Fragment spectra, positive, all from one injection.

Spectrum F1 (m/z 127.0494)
54.0360 [8]
81.0466 [100] C4H5N2+
C5H7N2O2+; most likely C5H6N2O2 as [M+H]+. No structure assigned. Elutes at 5.1 min.
Chance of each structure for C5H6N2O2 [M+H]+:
4-imidazoleacetic acid, O=C(O)Cc1cnc[nH]1 0.16
1-Imidazoleacetic acid, O=C(O)Cn1ccnc1 0.10
other 0.74

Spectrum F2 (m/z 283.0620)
102.9694 [4] C3KN2+
180.1421 [4]
192.0666 [4]
195.9912 [32]
207.0234 [55]
208.0316 [100] C7H11KN3S+
209.0381 [4]
222.0550 [4]
224.1013 [13]
Composition C9H16KN4O2S+; not identified further. This ion alone may not settle the call. Elutes at 5.2 min.

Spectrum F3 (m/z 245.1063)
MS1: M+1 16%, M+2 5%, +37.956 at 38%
58.0670 [12] C3H8N+
59.0758 [9]
60.0835 [7]
67.0451 [9]
98.0084 [9]
100.0782 [23]
113.1094 [46] C6H13N2+
125.0184 [24] C5H5N2S+
184.0905 [100] C8H14N3S+
200.1305 [4]
Composition C9H17N4O2S+; not identified further. Elutes at 5.2 min.

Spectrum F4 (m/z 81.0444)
40.0200 [100] C2H2N+
54.0360 [19]
81.0466 [9] C4H5N2+ (precursor)
Composition C4H5N2+; not identified further. Elutes at 5.1 min.

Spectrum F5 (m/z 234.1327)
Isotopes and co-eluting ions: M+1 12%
45.0371 [6]
55.0563 [4] C4H7+
60.0834 [10]
85.0301 [100] C4H5O2+
111.0459 [7] C6H7O2+
155.0682 [7]
Composition C10H20NO5+; not identified further. Elutes at 5.2 min.

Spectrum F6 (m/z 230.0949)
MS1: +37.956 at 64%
60.0834 [16]
67.0451 [5]
68.0510 [12] C4H6N+
69.0598 [11]
100.0247 [8]
127.0345 [100] C5H7N2S+
143.0288 [4] C5H7N2OS+
Putatively Ergothioneine (C9H15N3O2S, [M+H]+): C[N+](C)(C)C(Cc1c[nH]c(=S)[nH]1)C(=O)[O-]. Elutes at 5.1 min.

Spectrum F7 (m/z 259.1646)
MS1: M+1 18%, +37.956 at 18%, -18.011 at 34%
96.0828 [10] C6H10N+
100.0768 [10] C5H10NO+
111.0445 [7]
114.0935 [100] C6H12NO+
214.1443 [13]
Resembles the [M+H]+ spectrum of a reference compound (CCCC(=O)NCCCCCC(=O)O, m/z 202.1438); the precursor differs by +C2H3NO. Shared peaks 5, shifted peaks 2. That gives C12H22N2O4 ([M+H]+). Treat the relationship as a lead only. Elutes at 5.2 min.

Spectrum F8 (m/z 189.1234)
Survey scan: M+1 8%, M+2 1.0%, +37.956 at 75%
43.0203 [5]
44.0159 [7]
60.0834 [56]
84.0468 [42]
85.0301 [65] C4H5O2+
95.0140 [8] C5H3O2+
102.0573 [19] C4H8NO2+
112.0417 [4] C5H6NO2+
130.0519 [100] C5H8NO3+
Composition C8H17N2O3+; not identified further. Elutes at 5.0 min.
Chance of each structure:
DIBOA tetrahexose, C[N+](C)(C)C(CCC(N)=O)C(=O)[O-] as [M]+ 0.30
C[N+](C)(C)CC(CC(N)=O)C(=O)O as [M]+ (in silico) 0.04
other 0.66

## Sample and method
Sample origin: Haliotis discus hannai
MS platform: ABI Sciex 5600 TripleTOF
Acclimation: 30 °C for 62 days
Treatment: 31 °C acute heat for 3 hours
Material: hepatopancreas
Method: positive ion mode, HILIC
Sample: heat exposure: group H exposure to 31°C for 3hours; chromatography: HILIC; Acquity UPLC BEH Amide (100 x 2.1mm, 1.7µm)
Project: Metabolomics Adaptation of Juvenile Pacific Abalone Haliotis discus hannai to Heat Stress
